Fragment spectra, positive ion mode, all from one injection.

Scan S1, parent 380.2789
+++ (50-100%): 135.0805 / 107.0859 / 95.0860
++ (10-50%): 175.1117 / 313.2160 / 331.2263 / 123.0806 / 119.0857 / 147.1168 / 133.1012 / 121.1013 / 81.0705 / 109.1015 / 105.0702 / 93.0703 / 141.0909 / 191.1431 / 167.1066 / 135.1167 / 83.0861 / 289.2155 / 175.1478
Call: Composition C22H38NO4+; not identified further. Observed at 641 s.
Peak assignments: 331.2263 C21H31O3+ (loss of CH7NO) | 313.2160 C21H29O2+ (loss of CH9NO2) | 191.1431 C13H19O+ | 175.1478 C13H19+ | 175.1117 C12H15O+ | 167.1066 C10H15O2+ | 147.1168 C11H15+ | 141.0909 C8H13O2+ | 135.1167 C10H15+ | 135.0805 C9H11O+ | 119.0857 C9H11+ | 109.1015 C8H13+ | 107.0859 C8H11+ | 105.0702 C8H9+ | 95.0860 C7H11+ | 93.0703 C7H9+ | 83.0861 C6H11+ | 81.0705 C6H9+

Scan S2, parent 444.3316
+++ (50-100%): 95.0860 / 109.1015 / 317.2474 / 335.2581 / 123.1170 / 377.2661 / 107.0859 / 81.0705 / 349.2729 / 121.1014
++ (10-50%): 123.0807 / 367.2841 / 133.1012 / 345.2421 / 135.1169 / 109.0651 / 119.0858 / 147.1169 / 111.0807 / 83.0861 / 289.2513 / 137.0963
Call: Ion C24H46NO6+, likely [M+NH4]+ of C24H42O6; structure open. Observed at 643 s.
Peak assignments: 367.2841 C22H39O4+ (loss of C2H7NO2) | 345.2421 C22H33O3+ (loss of C2H13NO3) | 335.2581 C21H35O3+ | 317.2474 C21H33O2+ | 147.1169 C11H15+ | 137.0963 C9H13O+ | 135.1169 C10H15+ | 123.1170 C9H15+ | 119.0858 C9H11+ | 111.0807 C7H11O+ | 109.1015 C8H13+ | 109.0651 C7H9O+ | 107.0859 C8H11+ | 95.0860 C7H11+ | 83.0861 C6H11+ | 81.0705 C6H9+

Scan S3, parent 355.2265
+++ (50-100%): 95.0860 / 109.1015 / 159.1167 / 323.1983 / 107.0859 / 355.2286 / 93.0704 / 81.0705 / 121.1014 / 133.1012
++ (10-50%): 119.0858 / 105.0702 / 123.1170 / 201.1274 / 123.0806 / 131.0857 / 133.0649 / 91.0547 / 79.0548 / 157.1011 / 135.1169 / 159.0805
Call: Composition C23H31O3+; not identified further. Observed at 644 s.
Peak assignments: 355.2286 C23H31O3+ precursor | 201.1274 C14H17O+ | 159.1167 C12H15+ | 159.0805 C11H11O+ | 157.1011 C12H13+ | 135.1169 C10H15+ | 133.0649 C9H9O+ | 131.0857 C10H11+ | 123.1170 C9H15+ | 119.0858 C9H11+ | 109.1015 C8H13+ | 107.0859 C8H11+ | 105.0702 C8H9+ | 95.0860 C7H11+ | 93.0704 C7H9+ | 91.0547 C7H7+ | 81.0705 C6H9+ | 79.0548 C6H7+

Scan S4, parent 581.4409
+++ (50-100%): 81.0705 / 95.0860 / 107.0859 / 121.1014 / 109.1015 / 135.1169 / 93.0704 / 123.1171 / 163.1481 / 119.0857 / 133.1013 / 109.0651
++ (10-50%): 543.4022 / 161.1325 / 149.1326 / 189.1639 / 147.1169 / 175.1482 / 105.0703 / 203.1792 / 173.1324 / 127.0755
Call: Formula only (level 4): C34H60O7, [M+H]+. Observed at 646 s.
Peak assignments: 203.1792 C15H23+ | 189.1639 C14H21+ | 175.1482 C13H19+ | 173.1324 C13H17+ | 163.1481 C12H19+ | 161.1325 C12H17+ | 149.1326 C11H17+ | 147.1169 C11H15+ | 135.1169 C10H15+ | 127.0755 C7H11O2+ | 123.1171 C9H15+ | 119.0857 C9H11+ | 109.1015 C8H13+ | 109.0651 C7H9O+ | 107.0859 C8H11+ | 105.0703 C8H9+ | 95.0860 C7H11+ | 93.0704 C7H9+ | 81.0705 C6H9+

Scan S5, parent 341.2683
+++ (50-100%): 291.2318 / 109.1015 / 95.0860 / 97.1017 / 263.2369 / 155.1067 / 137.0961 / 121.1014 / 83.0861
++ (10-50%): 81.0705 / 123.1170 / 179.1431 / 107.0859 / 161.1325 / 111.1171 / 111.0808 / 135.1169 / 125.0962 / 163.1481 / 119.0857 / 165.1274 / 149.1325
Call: Level 3: related to FA 18:2 ethyl ester, with +O2 (+31.9898 Da). Formula C20H36O4, [M+H]+. Treat the relationship as a lead only. Observed at 647 s.
Peak assignments: 263.2369 C18H31O+ (loss of C2H6O3) | 165.1274 C11H17O+ | 163.1481 C12H19+ | 161.1325 C12H17+ | 155.1067 C9H15O2+ | 149.1325 C11H17+ | 135.1169 C10H15+ | 125.0962 C8H13O+ | 123.1170 C9H15+ | 119.0857 C9H11+ | 111.1171 C8H15+ | 111.0808 C7H11O+ | 109.1015 C8H13+ | 107.0859 C8H11+ | 97.1017 C7H13+ | 95.0860 C7H11+ | 83.0861 C6H11+ | 81.0705 C6H9+

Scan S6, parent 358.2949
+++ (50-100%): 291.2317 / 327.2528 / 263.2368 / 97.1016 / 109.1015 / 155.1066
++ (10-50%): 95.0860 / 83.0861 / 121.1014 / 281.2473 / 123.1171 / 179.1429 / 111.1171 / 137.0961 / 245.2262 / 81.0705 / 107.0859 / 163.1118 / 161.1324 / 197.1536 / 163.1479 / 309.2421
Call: Ion C20H40NO4+, likely [M+NH4]+ of C20H36O4; structure open. Observed at 648 s.
Peak assignments: 327.2528 C19H35O4+ (loss of CH5N) | 309.2421 C19H33O3+ (loss of CH7NO) | 291.2317 C19H31O2+ (loss of CH9NO2) | 281.2473 C18H33O2+ (loss of C2H7NO2) | 263.2368 C18H31O+ (loss of C2H9NO3) | 245.2262 C18H29+ | 197.1536 C12H21O2+ | 179.1429 C12H19O+ | 163.1479 C12H19+ | 163.1118 C11H15O+ | 161.1324 C12H17+ | 155.1066 C9H15O2+ | 137.0961 C9H13O+ | 123.1171 C9H15+ | 111.1171 C8H15+ | 109.1015 C8H13+ | 107.0859 C8H11+ | 97.1016 C7H13+ | 95.0860 C7H11+ | 83.0861 C6H11+ | 81.0705 C6H9+

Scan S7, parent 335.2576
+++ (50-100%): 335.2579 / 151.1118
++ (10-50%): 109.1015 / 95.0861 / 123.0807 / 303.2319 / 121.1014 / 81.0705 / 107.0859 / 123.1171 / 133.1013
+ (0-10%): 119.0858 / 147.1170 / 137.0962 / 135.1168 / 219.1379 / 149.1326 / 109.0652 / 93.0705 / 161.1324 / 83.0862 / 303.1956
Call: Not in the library, but it fragments like FA 18:3 offset by +56.0262 = +C3H4O. So [M+H]+ of C21H34O3. Treat the relationship as a lead only. Observed at 649 s.
Peak assignments: 335.2579 C21H35O3+ precursor | 219.1379 C14H19O2+ | 161.1324 C12H17+ | 151.1118 C10H15O+ | 149.1326 C11H17+ | 147.1170 C11H15+ | 137.0962 C9H13O+ | 135.1168 C10H15+ | 123.1171 C9H15+ | 119.0858 C9H11+ | 109.1015 C8H13+ | 109.0652 C7H9O+ | 107.0859 C8H11+ | 95.0861 C7H11+ | 93.0705 C7H9+ | 83.0862 C6H11+ | 81.0705 C6H9+

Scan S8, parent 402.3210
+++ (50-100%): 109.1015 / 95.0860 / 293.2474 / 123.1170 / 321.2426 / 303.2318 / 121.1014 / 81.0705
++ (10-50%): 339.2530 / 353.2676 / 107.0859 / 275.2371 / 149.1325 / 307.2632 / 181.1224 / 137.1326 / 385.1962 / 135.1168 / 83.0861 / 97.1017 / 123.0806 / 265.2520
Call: Ion C22H44NO5+, likely [M+NH4]+ of C22H40O5; structure open. Observed at 654 s.
Peak assignments: 339.2530 C20H35O4+ (loss of C2H9NO) | 321.2426 C20H33O3+ (loss of C2H11NO2) | 307.2632 C20H35O2+ (loss of C2H9NO3) | 303.2318 C20H31O2+ (loss of C2H13NO3) | 293.2474 C19H33O2+ | 275.2371 C19H31O+ | 265.2520 C18H33O+ | 181.1224 C11H17O2+ | 149.1325 C11H17+ | 137.1326 C10H17+ | 135.1168 C10H15+ | 123.1170 C9H15+ | 109.1015 C8H13+ | 107.0859 C8H11+ | 97.1017 C7H13+ | 95.0860 C7H11+ | 83.0861 C6H11+ | 81.0705 C6H9+

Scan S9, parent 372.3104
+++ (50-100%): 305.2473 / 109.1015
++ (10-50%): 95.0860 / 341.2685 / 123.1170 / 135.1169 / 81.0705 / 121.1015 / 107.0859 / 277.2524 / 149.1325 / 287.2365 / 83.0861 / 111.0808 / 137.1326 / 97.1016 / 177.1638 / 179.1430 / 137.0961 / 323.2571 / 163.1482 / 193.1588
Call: Composition C21H42NO4+; not identified further. Observed at 654 s.
Peak assignments: 341.2685 C20H37O4+ (loss of CH5N) | 305.2473 C20H33O2+ (loss of CH9NO2) | 287.2365 C20H31O+ (loss of CH11NO3) | 277.2524 C19H33O+ (loss of C2H9NO3) | 193.1588 C13H21O+ | 179.1430 C12H19O+ | 177.1638 C13H21+ | 163.1482 C12H19+ | 149.1325 C11H17+ | 137.1326 C10H17+ | 137.0961 C9H13O+ | 135.1169 C10H15+ | 123.1170 C9H15+ | 111.0808 C7H11O+ | 109.1015 C8H13+ | 107.0859 C8H11+ | 97.1016 C7H13+ | 95.0860 C7H11+ | 83.0861 C6H11+ | 81.0705 C6H9+

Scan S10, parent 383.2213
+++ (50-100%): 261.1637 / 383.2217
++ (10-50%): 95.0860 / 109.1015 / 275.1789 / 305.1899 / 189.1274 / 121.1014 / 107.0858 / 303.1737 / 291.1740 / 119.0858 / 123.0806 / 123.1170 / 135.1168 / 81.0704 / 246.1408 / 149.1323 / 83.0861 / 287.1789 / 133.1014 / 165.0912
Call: Composition C24H31O4+; not identified further. Observed at 655 s.
Peak assignments: 383.2217 C24H31O4+ precursor | 305.1899 C22H25O+ (loss of C2H6O3) | 291.1740 C21H23O+ (loss of C3H8O3) | 275.1789 C21H23+ | 261.1637 C20H21+ | 246.1408 C19H18+• | 189.1274 C13H17O+ | 165.0912 C10H13O2+ | 149.1323 C11H17+ | 135.1168 C10H15+ | 123.1170 C9H15+ | 119.0858 C9H11+ | 109.1015 C8H13+ | 107.0858 C8H11+ | 95.0860 C7H11+ | 83.0861 C6H11+ | 81.0704 C6H9+

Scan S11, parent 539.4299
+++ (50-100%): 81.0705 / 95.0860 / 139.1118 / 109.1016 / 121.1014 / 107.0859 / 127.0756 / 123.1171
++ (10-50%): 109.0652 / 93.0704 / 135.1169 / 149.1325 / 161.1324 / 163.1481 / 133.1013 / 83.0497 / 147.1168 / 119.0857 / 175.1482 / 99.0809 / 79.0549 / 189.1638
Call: Ion formula probably C32H59O6+. This ion alone may not settle the call. Observed at 660 s.
Peak assignments: 189.1638 C14H21+ | 175.1482 C13H19+ | 163.1481 C12H19+ | 161.1324 C12H17+ | 149.1325 C11H17+ | 147.1168 C11H15+ | 139.1118 C9H15O+ | 135.1169 C10H15+ | 127.0756 C7H11O2+ | 123.1171 C9H15+ | 119.0857 C9H11+ | 109.1016 C8H13+ | 109.0652 C7H9O+ | 107.0859 C8H11+ | 99.0809 C6H11O+ | 95.0860 C7H11+ | 93.0704 C7H9+ | 83.0497 C5H7O+ | 81.0705 C6H9+ | 79.0549 C6H7+

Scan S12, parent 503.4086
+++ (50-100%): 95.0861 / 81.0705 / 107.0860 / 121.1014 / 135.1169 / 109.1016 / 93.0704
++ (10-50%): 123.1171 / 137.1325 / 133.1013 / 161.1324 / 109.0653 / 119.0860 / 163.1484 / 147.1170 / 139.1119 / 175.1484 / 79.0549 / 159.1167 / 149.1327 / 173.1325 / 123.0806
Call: Composition C32H55O4+; not identified further. Observed at 661 s.
Peak assignments: 175.1484 C13H19+ | 173.1325 C13H17+ | 163.1484 C12H19+ | 161.1324 C12H17+ | 159.1167 C12H15+ | 149.1327 C11H17+ | 147.1170 C11H15+ | 139.1119 C9H15O+ | 137.1325 C10H17+ | 135.1169 C10H15+ | 123.1171 C9H15+ | 119.0860 C9H11+ | 109.1016 C8H13+ | 109.0653 C7H9O+ | 107.0860 C8H11+ | 95.0861 C7H11+ | 93.0704 C7H9+ | 81.0705 C6H9+ | 79.0549 C6H7+

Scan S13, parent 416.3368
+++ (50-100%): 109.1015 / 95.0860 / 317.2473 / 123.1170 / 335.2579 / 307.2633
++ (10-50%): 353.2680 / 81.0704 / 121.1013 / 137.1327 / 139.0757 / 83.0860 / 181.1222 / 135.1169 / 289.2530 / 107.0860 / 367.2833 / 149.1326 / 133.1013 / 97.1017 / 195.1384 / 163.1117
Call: Ion C23H46NO5+, likely [M+NH4]+ of C23H42O5; structure open. Observed at 661 s.
Peak assignments: 335.2579 C21H35O3+ (loss of C2H11NO2) | 317.2473 C21H33O2+ (loss of C2H13NO3) | 307.2633 C20H35O2+ | 289.2530 C20H33O+ | 195.1384 C12H19O2+ | 181.1222 C11H17O2+ | 163.1117 C11H15O+ | 149.1326 C11H17+ | 139.0757 C8H11O2+ | 137.1327 C10H17+ | 135.1169 C10H15+ | 123.1170 C9H15+ | 109.1015 C8H13+ | 107.0860 C8H11+ | 97.1017 C7H13+ | 95.0860 C7H11+ | 83.0860 C6H11+ | 81.0704 C6H9+

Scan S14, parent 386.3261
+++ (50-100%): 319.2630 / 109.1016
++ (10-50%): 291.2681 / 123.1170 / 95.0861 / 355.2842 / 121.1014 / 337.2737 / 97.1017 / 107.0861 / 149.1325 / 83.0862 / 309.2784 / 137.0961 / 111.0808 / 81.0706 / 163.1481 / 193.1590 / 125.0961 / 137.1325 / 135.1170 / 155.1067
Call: Composition C22H44NO4+; not identified further. Observed at 661 s.
Peak assignments: 355.2842 C21H39O4+ (loss of CH5N) | 337.2737 C21H37O3+ (loss of CH7NO) | 319.2630 C21H35O2+ (loss of CH9NO2) | 309.2784 C20H37O2+ (loss of C2H7NO2) | 291.2681 C20H35O+ (loss of C2H9NO3) | 193.1590 C13H21O+ | 163.1481 C12H19+ | 155.1067 C9H15O2+ | 149.1325 C11H17+ | 137.1325 C10H17+ | 137.0961 C9H13O+ | 135.1170 C10H15+ | 125.0961 C8H13O+ | 123.1170 C9H15+ | 111.0808 C7H11O+ | 109.1016 C8H13+ | 107.0861 C8H11+ | 97.1017 C7H13+ | 95.0861 C7H11+ | 83.0862 C6H11+ | 81.0706 C6H9+

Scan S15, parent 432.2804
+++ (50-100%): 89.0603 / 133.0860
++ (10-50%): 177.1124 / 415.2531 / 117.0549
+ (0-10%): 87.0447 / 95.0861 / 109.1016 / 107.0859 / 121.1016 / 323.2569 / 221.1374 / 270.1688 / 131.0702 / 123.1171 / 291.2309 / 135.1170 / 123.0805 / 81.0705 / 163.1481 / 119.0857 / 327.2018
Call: Nonaethylene glycol, OCCOCCOCCOCCOCCOCCOCCOCCOCCO or a close isomer (C18H38O10, [M+NH4]+). Class: Organooxygen compounds. Observed at 663 s.
Candidates for C18H38O10 [M+NH4]+, with the chance of each: Nonaethylene glycol, OCCOCCOCCOCCOCCOCCOCCOCCOCCO (42%) | not listed (58%)
Peak assignments: 177.1124 C8H17O4+ | 117.0549 C5H9O3+ | 109.1016 C8H13+ | 107.0859 C8H11+ | 95.0861 C7H11+ | 89.0603 C4H9O2+ | 87.0447 C4H7O2+

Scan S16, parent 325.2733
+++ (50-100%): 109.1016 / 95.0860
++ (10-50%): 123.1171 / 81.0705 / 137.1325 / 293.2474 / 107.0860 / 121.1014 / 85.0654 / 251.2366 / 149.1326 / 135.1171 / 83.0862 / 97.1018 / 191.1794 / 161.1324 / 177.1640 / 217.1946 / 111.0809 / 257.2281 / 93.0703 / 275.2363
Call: Composition C20H37O3+; not identified further. Observed at 663 s.
Peak assignments: 293.2474 C19H33O2+ (loss of CH4O) | 251.2366 C17H31O+ (loss of C3H6O2) | 191.1794 C14H23+ | 177.1640 C13H21+ | 161.1324 C12H17+ | 149.1326 C11H17+ | 137.1325 C10H17+ | 135.1171 C10H15+ | 123.1171 C9H15+ | 111.0809 C7H11O+ | 109.1016 C8H13+ | 107.0860 C8H11+ | 97.1018 C7H13+ | 95.0860 C7H11+ | 93.0703 C7H9+ | 85.0654 C5H9O+ | 83.0862 C6H11+ | 81.0705 C6H9+

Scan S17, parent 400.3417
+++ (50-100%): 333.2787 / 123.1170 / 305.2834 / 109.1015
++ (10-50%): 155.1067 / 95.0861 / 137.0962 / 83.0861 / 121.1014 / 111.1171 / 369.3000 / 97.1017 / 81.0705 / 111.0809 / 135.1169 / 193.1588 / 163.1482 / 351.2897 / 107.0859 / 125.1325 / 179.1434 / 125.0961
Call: Ion C23H46NO4+, likely [M+NH4]+ of C23H42O4; structure open. Observed at 665 s.
Peak assignments: 369.3000 C22H41O4+ (loss of CH5N) | 351.2897 C22H39O3+ (loss of CH7NO) | 333.2787 C22H37O2+ (loss of CH9NO2) | 305.2834 C21H37O+ (loss of C2H9NO3) | 193.1588 C13H21O+ | 179.1434 C12H19O+ | 163.1482 C12H19+ | 155.1067 C9H15O2+ | 137.0962 C9H13O+ | 135.1169 C10H15+ | 125.1325 C9H17+ | 125.0961 C8H13O+ | 123.1170 C9H15+ | 111.1171 C8H15+ | 111.0809 C7H11O+ | 109.1015 C8H13+ | 107.0859 C8H11+ | 97.1017 C7H13+ | 95.0861 C7H11+ | 83.0861 C6H11+ | 81.0705 C6H9+

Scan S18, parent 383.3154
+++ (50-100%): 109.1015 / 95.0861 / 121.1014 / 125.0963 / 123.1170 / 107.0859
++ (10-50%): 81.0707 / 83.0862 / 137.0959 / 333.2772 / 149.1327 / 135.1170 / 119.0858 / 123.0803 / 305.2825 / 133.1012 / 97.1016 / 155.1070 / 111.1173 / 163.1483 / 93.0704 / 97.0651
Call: Composition C23H43O4+; not identified further. Observed at 668 s.
Peak assignments: 163.1483 C12H19+ | 155.1070 C9H15O2+ | 149.1327 C11H17+ | 137.0959 C9H13O+ | 135.1170 C10H15+ | 125.0963 C8H13O+ | 123.1170 C9H15+ | 119.0858 C9H11+ | 111.1173 C8H15+ | 109.1015 C8H13+ | 107.0859 C8H11+ | 97.1016 C7H13+ | 97.0651 C6H9O+ | 95.0861 C7H11+ | 93.0704 C7H9+ | 83.0862 C6H11+ | 81.0707 C6H9+

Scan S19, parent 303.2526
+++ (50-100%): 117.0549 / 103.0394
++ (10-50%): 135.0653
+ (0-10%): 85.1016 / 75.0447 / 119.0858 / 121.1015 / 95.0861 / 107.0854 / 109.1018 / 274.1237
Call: Ion C17H35O4+, likely [M+H]+ of C17H34O4; structure open. Observed at 669 s.
Peak assignments: 135.0653 C5H11O4+ | 117.0549 C5H9O3+ | 103.0394 C4H7O3+ | 85.1016 C6H13+

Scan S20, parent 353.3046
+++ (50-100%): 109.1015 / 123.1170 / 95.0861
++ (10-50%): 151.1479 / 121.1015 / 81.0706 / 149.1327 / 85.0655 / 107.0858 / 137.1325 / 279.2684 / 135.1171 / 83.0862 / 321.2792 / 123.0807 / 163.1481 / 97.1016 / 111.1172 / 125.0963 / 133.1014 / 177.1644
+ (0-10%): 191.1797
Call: Composition C22H41O3+; not identified further. Observed at 683 s.
Peak assignments: 321.2792 C21H37O2+ (loss of CH4O) | 279.2684 C19H35O+ (loss of C3H6O2) | 191.1797 C14H23+ | 177.1644 C13H21+ | 163.1481 C12H19+ | 151.1479 C11H19+ | 149.1327 C11H17+ | 137.1325 C10H17+ | 135.1171 C10H15+ | 125.0963 C8H13O+ | 123.1170 C9H15+ | 111.1172 C8H15+ | 109.1015 C8H13+ | 107.0858 C8H11+ | 97.1016 C7H13+ | 95.0861 C7H11+ | 85.0655 C5H9O+ | 83.0862 C6H11+ | 81.0706 C6H9+

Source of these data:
Source given for the study: environmental samples
Acquired on: Q Exactive
Material: seawater dissolved organic matter
Extract: PPL solid-phase extraction
Data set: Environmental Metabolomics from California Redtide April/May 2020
